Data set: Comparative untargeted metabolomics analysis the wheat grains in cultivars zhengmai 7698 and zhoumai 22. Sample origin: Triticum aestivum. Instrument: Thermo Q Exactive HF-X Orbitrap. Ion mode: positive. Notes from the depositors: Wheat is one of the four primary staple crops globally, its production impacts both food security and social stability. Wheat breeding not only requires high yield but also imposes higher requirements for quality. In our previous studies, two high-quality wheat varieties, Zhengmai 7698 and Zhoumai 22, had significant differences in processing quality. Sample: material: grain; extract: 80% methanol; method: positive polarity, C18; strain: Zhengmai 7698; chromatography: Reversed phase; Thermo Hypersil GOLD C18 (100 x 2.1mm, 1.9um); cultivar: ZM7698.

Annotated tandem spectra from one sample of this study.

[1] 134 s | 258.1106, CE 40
  55.9352:134
  60.0816:65 C3H10N+ (C5H11O6P lost)
  72.9377:127
  84.0449:137 C4H6NO+ (C4H15O5P lost)
  84.0814:453 C5H10N+ (C3H11O6P lost)
  86.0969:139 C5H12N+ (C3H9O6P lost)
  104.1073:1000 C5H14NO+ (C3H7O5P lost)
  125.0001:330 C2H6O4P+ (C6H15NO2 lost)
  129.1023:809
  141.0717:64
  154.9682:108
  184.0746:128 C5H15NO4P+ (C3H6O2 lost)
  197.8921:65
  202.9122:151
  208.8842:64
  212.0921:71
  216.9109:86
  216.9500:93
  218.8682:87
  226.8950:66
  234.9009:65
  258.1112:491 C8H21NO6P+ precursor
Call: Ion formula C8H21NO6P+; adduct and structure open. Class: Glycerophospholipids. Confidence 0.97.

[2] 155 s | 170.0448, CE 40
  55.9351:55
  56.0503:66 C3H6N+ (C4H2O4 lost)
  84.0450:36
  92.0501:59 C6H6N+ (CH2O4 lost)
  93.0576:64
  96.0451:50 C5H6NO+ (C2H2O3 lost)
  104.9485:66
  106.9640:69
  110.0324:31
  111.0440:34
  114.0552:527 C5H8NO2+ (C2O2 lost)
  124.0757:73
  134.0601:169
  136.0622:46
  139.0388:58
  142.0495:1000 C6H8NO3+ (CO lost)
  142.0864:41
  142.1227:63
  152.0705:434
  152.9692:36
  157.0179:81
  170.0453:69 C7H8NO4+ precursor
Call: Ion formula C7H8NO4+; adduct and structure open. May be an in-source fragment. Confidence 0.98.

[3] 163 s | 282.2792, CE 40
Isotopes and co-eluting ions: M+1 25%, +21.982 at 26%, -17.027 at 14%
  55.0550:151 C4H7+
  55.9351:84
  57.0707:152 C4H9+
  69.0706:244 C5H9+
  81.0704:80 C6H9+
  83.0861:206 C6H11+ (C12H25NO lost)
  95.0858:94 C7H11+ (C11H25NO lost)
  97.1016:174 C7H13+ (C11H23NO lost)
  114.0914:72 C6H12NO+ (C12H24 lost)
  121.1012:73 C9H13+ (C9H23NO lost)
  135.1167:82 C10H15+ (C8H21NO lost)
  136.0754:70
  180.8879:112
  183.9127:123
  197.8906:117
  208.8832:79
  215.8425:105
  215.8692:100
  247.2418:142 C18H31+ (H2O + NH3 lost)
  253.8811:200
  265.2533:148 C18H33O+ (NH3 lost)
  282.2789:1000 C18H36NO+ precursor
Call: Ion formula C18H36NO+; adduct and structure open. Confidence 0.99.

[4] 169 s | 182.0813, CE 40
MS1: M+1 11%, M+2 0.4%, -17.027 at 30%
  55.9351:84
  71.9299:36
  72.9377:42
  89.9403:45
  90.9481:35
  91.0546:166 C7H7+ (C2H5NO3 lost)
  95.0495:72 C6H7O+ (C3H5NO2 lost)
  105.9350:210
  117.9348:33
  119.0492:292 C8H7O+ (CH5NO2 lost)
  123.0441:403 C7H7O2+ (C2H5NO lost)
  123.9455:47
  136.0755:1000 C8H10NO+ (CH2O2 lost)
  147.0439:163 C9H7O2+ (H2O + NH3 lost)
  149.9609:170
  165.0545:467 C9H9O3+ (NH3 lost)
  167.9716:47
  182.0811:71 C9H12NO3+ precursor
Call: Ion formula C9H12NO3+; adduct and structure open. Class: Carboxylic acids and derivatives. Confidence 1.00.

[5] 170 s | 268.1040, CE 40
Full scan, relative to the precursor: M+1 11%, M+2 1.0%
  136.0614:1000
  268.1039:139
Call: Ion formula C10H14N5O4+; adduct and structure open. Confidence 0.93.
Candidates for C10H13N5O4 [M+H]+, with the chance of each: 2-(hydroxymethyl)-5-(2-imino-1H-purin-9-yl)oxolane-3,4-diol, N=c1nc2c(c[nH]1)ncn2C1OC(CO)C(O)C1O (12%); Adenosine, Nc1ncnc2c1ncn2C1OC(CO)C(O)C1O (7%); 2-(6-aminopurin-9-yl)-5-methoxyoxolane-3,4-diol, COC1OC(n2cnc3c(N)ncnc32)C(O)C1O (6%); other (75%)
